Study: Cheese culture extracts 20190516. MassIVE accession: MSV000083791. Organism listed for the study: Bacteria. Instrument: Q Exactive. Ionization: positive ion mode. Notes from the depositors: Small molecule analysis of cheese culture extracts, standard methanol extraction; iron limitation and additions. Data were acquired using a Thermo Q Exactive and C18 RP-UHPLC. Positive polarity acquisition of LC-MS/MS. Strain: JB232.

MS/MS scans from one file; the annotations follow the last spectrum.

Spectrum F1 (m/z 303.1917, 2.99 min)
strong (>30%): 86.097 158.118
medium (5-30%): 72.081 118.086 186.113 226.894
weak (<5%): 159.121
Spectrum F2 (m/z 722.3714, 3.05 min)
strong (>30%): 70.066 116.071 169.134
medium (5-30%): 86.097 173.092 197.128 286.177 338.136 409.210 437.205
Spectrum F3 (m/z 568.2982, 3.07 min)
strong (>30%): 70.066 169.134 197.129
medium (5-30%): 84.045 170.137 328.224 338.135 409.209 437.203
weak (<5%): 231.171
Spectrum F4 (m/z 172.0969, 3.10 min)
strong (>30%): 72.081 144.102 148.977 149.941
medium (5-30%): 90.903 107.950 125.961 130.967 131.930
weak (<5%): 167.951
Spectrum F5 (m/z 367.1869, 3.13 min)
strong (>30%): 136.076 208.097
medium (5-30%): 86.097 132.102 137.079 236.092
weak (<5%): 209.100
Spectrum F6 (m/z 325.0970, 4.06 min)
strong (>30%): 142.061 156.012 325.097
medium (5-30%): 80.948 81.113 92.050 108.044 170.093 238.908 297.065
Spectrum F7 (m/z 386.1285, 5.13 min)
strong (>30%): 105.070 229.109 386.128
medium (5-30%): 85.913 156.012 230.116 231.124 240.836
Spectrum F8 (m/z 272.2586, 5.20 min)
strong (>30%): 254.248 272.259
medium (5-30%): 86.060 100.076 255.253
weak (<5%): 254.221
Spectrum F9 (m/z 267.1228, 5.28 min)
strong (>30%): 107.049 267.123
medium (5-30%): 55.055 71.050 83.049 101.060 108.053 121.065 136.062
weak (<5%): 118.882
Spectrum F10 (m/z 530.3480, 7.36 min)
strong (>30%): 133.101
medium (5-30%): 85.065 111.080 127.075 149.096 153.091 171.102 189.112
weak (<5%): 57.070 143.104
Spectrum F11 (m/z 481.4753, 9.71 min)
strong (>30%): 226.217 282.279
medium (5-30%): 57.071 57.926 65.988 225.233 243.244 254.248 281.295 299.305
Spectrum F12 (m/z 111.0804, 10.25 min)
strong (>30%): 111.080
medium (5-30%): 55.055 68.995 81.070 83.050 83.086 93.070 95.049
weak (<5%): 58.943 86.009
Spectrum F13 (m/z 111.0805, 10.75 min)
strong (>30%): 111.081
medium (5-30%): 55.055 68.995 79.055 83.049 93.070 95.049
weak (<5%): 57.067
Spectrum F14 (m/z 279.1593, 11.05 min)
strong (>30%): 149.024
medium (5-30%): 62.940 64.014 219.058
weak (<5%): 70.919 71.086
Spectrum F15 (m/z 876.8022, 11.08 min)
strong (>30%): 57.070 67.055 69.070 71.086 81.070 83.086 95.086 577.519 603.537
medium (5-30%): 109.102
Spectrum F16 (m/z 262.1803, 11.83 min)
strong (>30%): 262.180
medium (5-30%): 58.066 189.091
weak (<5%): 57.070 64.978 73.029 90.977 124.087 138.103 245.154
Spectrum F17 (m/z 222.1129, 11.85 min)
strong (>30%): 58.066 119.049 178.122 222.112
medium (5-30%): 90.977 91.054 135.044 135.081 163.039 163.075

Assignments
F1 (303.1917): C14H27N2O5+; most likely C14H26N2O5 as [M+H]+. No structure assigned.
Annotated peaks: 72.081 C4H10N+ | 86.097 C5H12N+ | 118.086 C5H12NO2+ | 158.118 C8H16NO2+ | 186.113 C9H16NO3+
F2 (722.3714): C33H52N7O11+; most likely C33H51N7O11 as [M+H]+. No structure assigned. Likely class: Polypeptides.
Annotated peaks: 70.066 C4H8N+ | 86.097 C5H12N+ | 116.071 C5H10NO2+ | 169.134 C9H17N2O+ | 173.092 C7H13N2O3+ | 197.128 C10H17N2O2+ | 286.177 C13H24N3O4+ | 409.210 C19H29N4O6+ | 437.205 C20H29N4O7+
F3 (568.2982): C26H42N5O9+; most likely C26H41N5O9 as [M+H]+. No structure assigned. Likely class: Polypeptides.
Structure candidates for C26H41N5O9 [M+H]+, most likely first: 0.12 CC(C)CC(NC(=O)C(NC(=O)C1CCCN1C(=O)C(CCC(=O)O)NC(=O)C1CCC(=O)N1)C(C)C)C(=O)O (in silico) | 0.88 other
Annotated peaks: 70.066 C4H8N+ | 84.045 C4H6NO+ | 169.134 C9H17N2O+ | 197.129 C10H17N2O2+ | 231.171 C11H23N2O3+ | 328.224 C16H30N3O4+ | 338.135 C15H20N3O6+ | 409.209 C19H29N4O6+ | 437.203 C20H29N4O7+
F4 (172.0969): Composition C8H14NO3+; not identified further.
Structure candidates for C8H15NO4 [M+H-H2O]+, most likely first: 0.13 N-Lactoyl-valine (N-Lac-Val), CC(O)C(=O)NC(C(=O)O)C(C)C | 0.87 other
Annotated peaks: 72.081 C4H10N+ | 144.102 C7H14NO2+ (CO lost)
F5 (367.1869): C18H27N2O6+; most likely C18H26N2O6 as [M+H]+. No structure assigned. Likely class: Polypeptides.
Annotated peaks: 86.097 C5H12N+ | 132.102 C6H14NO2+ | 136.076 C8H10NO+ | 208.097 C11H14NO3+ | 236.092 C12H14NO4+
F6 (325.0970): C13H17N4O4S+; most likely C13H16N4O4S as [M+H]+. No structure assigned. Likely class: Benzene and substituted derivatives.
Structure candidates for C13H16N4O4S [M+H]+, most likely first: 0.09 CCOc1nc(NS(=O)(=O)c2ccc(N)cc2)cc(OC)n1 (in silico) | 0.05 CCOc1cc(NS(=O)(=O)c2ccc(N)cc2)nc(OC)n1 (in silico) | 0.03 CCOc1cc(OC)nc(NS(=O)(=O)c2ccc(N)cc2)n1 (in silico) | 0.83 other
Annotated peaks: 92.050 C6H6N+ | 108.044 C6H6NO+ | 142.061 C5H8N3O2+ | 156.012 C6H6NO2S+ | 170.093 C7H12N3O2+ | 297.065 C11H13N4O4S+ (C2H4 lost) | 325.097 C13H17N4O4S+ (precursor)
F7 (386.1285): C18H20N5O3S+; most likely C18H19N5O3S as [M+H]+. No structure assigned.
Annotated peaks: 105.070 C8H9+ | 156.012 C6H6NO2S+ | 229.109 C12H13N4O+ | 230.116 C12H14N4O+• | 231.124 C12H15N4O+ | 386.128 C18H20N5O3S+ (precursor)
F8 (272.2586): C16H34NO2+; most likely C16H33NO2 as [M+H]+. No structure assigned.
Structure candidates for C16H33NO2 [M+H]+, most likely first: 0.11 CCCCCCCCCCCCN1CCOC(O)C1 (in silico) | 0.89 other
Annotated peaks: 86.060 C4H8NO+ | 100.076 C5H10NO+ | 254.248 C16H32NO+ (H2O lost) | 272.259 C16H34NO2+ (precursor)
F9 (267.1228): Composition C14H19O5+; not identified further.
Annotated peaks: 55.055 C4H7+ | 71.050 C4H7O+ | 83.049 C5H7O+ | 101.060 C5H9O2+ | 107.049 C7H7O+ | 121.065 C8H9O+ | 267.123 C14H19O5+ (precursor)
F10 (530.3480): Composition C31H48NO6+; not identified further. Likely class: Benzene and substituted derivatives.
Annotated peaks: 57.070 C4H9+ | 85.065 C5H9O+ | 111.080 C7H11O+ | 127.075 C7H11O2+ | 133.101 C10H13+ | 149.096 C10H13O+ | 153.091 C9H13O2+ | 171.102 C9H15O3+ | 189.112 C9H17O4+
F11 (481.4753): C30H61N2O2+; most likely C30H60N2O2 as [M+H]+. No structure assigned.
Structure candidates for C30H60N2O2 [M+H]+, most likely first: 0.18 CCCCCCCCCCCCCCCC(=O)NCCNC(=O)CCCCCCCCCCC (in silico) | 0.82 other
Annotated peaks: 57.071 C4H9+ | 225.233 C14H29N2+ | 226.217 C14H28NO+ | 243.244 C14H31N2O+ | 254.248 C16H32NO+ | 281.295 C18H37N2+ | 282.279 C18H36NO+ | 299.305 C18H39N2O+
F12 (111.0804): C7H11O+; most likely C7H10O as [M+H]+. No structure assigned.
Structure candidates for C7H10O [M+H]+, most likely first: 0.18 3-cyclohexene-1-carboxaldehyde, O=CC1CC=CCC1 | 0.82 other
Annotated peaks: 55.055 C4H7+ (C3H4O lost) | 81.070 C6H9+ (CH2O lost) | 83.050 C5H7O+ (C2H4 lost) | 83.086 C6H11+ (CO lost) | 93.070 C7H9+ (H2O lost) | 95.049 C6H7O+ (CH4 lost) | 111.080 C7H11O+ (precursor)
F13 (111.0805): C7H11O+; most likely C7H10O as [M+H]+. No structure assigned.
Structure candidates for C7H10O [M+H]+, most likely first: 0.18 3-cyclohexene-1-carboxaldehyde, O=CC1CC=CCC1 | 0.82 other
Annotated peaks: 55.055 C4H7+ (C3H4O lost) | 79.055 C6H7+ (CH4O lost) | 83.049 C5H7O+ (C2H4 lost) | 93.070 C7H9+ (H2O lost) | 95.049 C6H7O+ (CH4 lost) | 111.081 C7H11O+ (precursor)
F14 (279.1593): C16H23O4+; most likely C16H22O4 as [M+H]+. No structure assigned. Likely class: Benzene and substituted derivatives.
Structure candidates for C16H22O4 [M+H]+, most likely first: 0.30 MEHP, CCCCC(CC)COC(=O)c1ccccc1C(=O)O | 0.08 Octyl hydrogen phthalate, CCCCCCCCOC(=O)c1ccccc1C(=O)O | 0.06 Diisobutyl phthalate, CC(C)COC(=O)c1ccccc1C(=O)OCC(C)C | 0.06 Dibutyl phthalate, CCCCOC(=O)c1ccccc1C(=O)OCCCC | 0.04 2-Methyl butyl propyl phthalate, CCCOC(=O)c1ccccc1C(=O)OCC(C)CC | 0.46 other
Annotated peaks: 71.086 C5H11+ | 149.024 C8H5O3+
F15 (876.8022): [M+NH4]+ of TG 52:2, C55H102O6 (rule-based lipid annotation).
Annotated peaks: 57.070 C4H9+ | 67.055 C5H7+ | 69.070 C5H9+ | 71.086 C5H11+ | 81.070 C6H9+ | 83.086 C6H11+ | 95.086 C7H11+ | 109.102 C8H13+ | 577.519 C37H69O4+ | 603.537 C39H71O4+
F16 (262.1803): Composition C16H24NO2+; not identified further.
Annotated peaks: 57.070 C4H9+ | 58.066 C3H8N+ | 73.029 C3H5O2+ | 189.091 C12H13O2+ (C4H11N lost) | 245.154 C16H21O2+ (NH3 lost) | 262.180 C16H24NO2+ (precursor)
F17 (222.1129): Composition C12H16NO3+; not identified further.
Structure candidates for C12H16NO3 [M]+, most likely first: 0.09 C[N+](C)(C)CC(=O)c1ccc(C(=O)O)cc1 (in silico) | 0.07 C[N+](C)(C)C(C(=O)O)C(=O)c1ccccc1 (in silico) | 0.84 other
Annotated peaks: 58.066 C3H8N+ | 91.054 C7H7+ | 119.049 C8H7O+ | 135.044 C8H7O2+ (C4H9NO lost) | 135.081 C9H11O+ (C3H5NO2 lost) | 163.039 C9H7O3+ (C3H9N lost) | 163.075 C10H11O2+ (C2H5NO lost) | 178.122 C11H16NO+ (CO2 lost) | 222.112 C12H16NO3+ (precursor)
